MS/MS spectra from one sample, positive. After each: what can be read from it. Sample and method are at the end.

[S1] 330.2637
	55.055|3 (C4H7+)
	57.070|11 (C4H9+)
	67.055|5 (C5H7+)
	69.070|10 (C5H9+)
	71.086|4 (C5H11+)
	76.040|100 (C2H6NO2+)
	79.055|4 (C6H7+)
	81.070|14 (C6H9+)
	83.086|12 (C6H11+)
	90.977|21
	93.070|3 (C7H9+)
	95.086|11 (C7H11+)
	97.101|13 (C7H13+)
	107.086|5 (C8H11+)
	121.101|13 (C9H13+)
	135.117|11 (C10H15+ loss of C8H21NO4)
	149.133|4 (C11H17+ loss of C7H19NO4)
	219.211|10 (C16H27+ loss of C2H9NO4)
	220.935|11
	311.314|5
	312.253|17 (C18H34NO3+ loss of H2O)
Assignment: Neutral formula C18H35NO4 ([M+H]+); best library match 3-hydroxyhexadecanoyl glycine, SMILES OC(CCCCCCCCCCCCC)CC(=O)NCC(=O)O. Chain isomers are possible. Observed at 389 s.

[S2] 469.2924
	57.034|6 (C3H5O+)
	57.070|3
	69.070|6 (C5H9+)
	71.086|5 (C5H11+)
	83.086|7 (C6H11+)
	85.101|3
	95.086|4
	97.101|7 (C7H13+)
	98.984|45 (H4O4P+)
	155.011|100 (C3H8O5P+)
	173.021|14 (C3H10O6P+)
	229.047|13 (C6H14O7P+)
Assignment: [M+H]+ of LPG O-16:1, C22H45O8P. Confidence 0.93. Observed at 396 s.

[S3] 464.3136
	67.055|11
	69.070|4
	70.066|5 (C4H8N+)
	75.027|23
	81.070|11 (C6H9+)
	83.086|4 (C6H11+)
	84.081|4 (C5H10N+)
	91.054|3
	93.070|4 (C7H9+)
	95.086|14 (C7H11+)
	98.985|4 (H4O4P+)
	107.085|5 (C8H11+)
	109.101|4 (C8H13+)
	121.101|3 (C9H13+)
	126.022|7
	135.117|4 (C10H15+)
	143.000|3
	149.097|4
	155.011|6 (C3H8O5P+)
	218.167|4
	282.940|3
	292.300|100 (C20H38N+ loss of C3H9O6P)
	293.303|6
	310.310|81 (C20H40NO+ loss of C3H7O5P)
	311.312|4
	362.110|3
	390.276|7 (C20H41NO4P+ loss of C3H6O2)
	408.772|3
	446.304|29
	464.315|35 (C23H47NO6P+ precursor)
Assignment: [M+H]+ of C23H46NO6P. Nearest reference: LPE O-18:2; the fit is partial. Observed at 392 s.

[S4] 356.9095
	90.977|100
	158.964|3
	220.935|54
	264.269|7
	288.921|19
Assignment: Unknown. Observed at 391 s.

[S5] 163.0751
	84.960|7
	100.025|31
	105.034|100 (C7H5O+ loss of C3H6O)
	113.964|6
	122.072|6
	139.982|9
	140.030|11
	140.972|6
	148.813|7
	161.023|5
	163.076|32 (C10H11O2+ precursor)
Assignment: Composition C10H11O2+; not identified further. Confidence 0.94. Observed at 393 s.
Candidates, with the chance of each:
3-hydroxypropyl benzoate, O=C(OCCCO)c1ccccc1 as [M+H-H2O]+: 0.05
Benzoylacetone, CC(=O)CC(=O)c1ccccc1 as [M+H]+: 0.05
Allyl benzoate, C=CCOC(=O)c1ccccc1 as [M+H]+: 0.04
not listed: 0.86

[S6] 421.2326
	90.977|1
	146.982|37 (C2H5NaO4P+)
	149.097|2 (C10H13O+)
	203.045|6 (C6H13NaO4P+)
	221.056|12 (C6H15NaO5P+)
	321.144|33 (C12H27NaO6P+ loss of C6H12O)
	322.147|3
	421.233|100 (C18H39NaO7P+ precursor)
Assignment: C18H39NaO7P+; most likely C18H39O7P as [M+Na]+. No structure assigned. Confidence 1.00. Observed at 392 s.
Candidates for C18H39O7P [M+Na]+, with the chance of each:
Tri(butoxyethyl)phosphate, CCCCOCCOP(=O)(OCCOCCCC)OCCOCCCC: 0.17
not listed: 0.83

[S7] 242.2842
	57.070|44 (C4H9+ loss of C12H27N)
	71.086|34 (C5H11+ loss of C11H25N)
	85.101|19 (C6H13+ loss of C10H23N)
	242.285|100 (C16H36N+ precursor)
Assignment: Composition C16H36N+; not identified further. Likely class: Organonitrogen compounds. Confidence 1.00. Observed at 397 s.

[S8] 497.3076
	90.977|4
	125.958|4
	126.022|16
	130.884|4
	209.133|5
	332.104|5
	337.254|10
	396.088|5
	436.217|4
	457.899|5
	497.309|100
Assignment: Unassigned. Observed at 396 s.
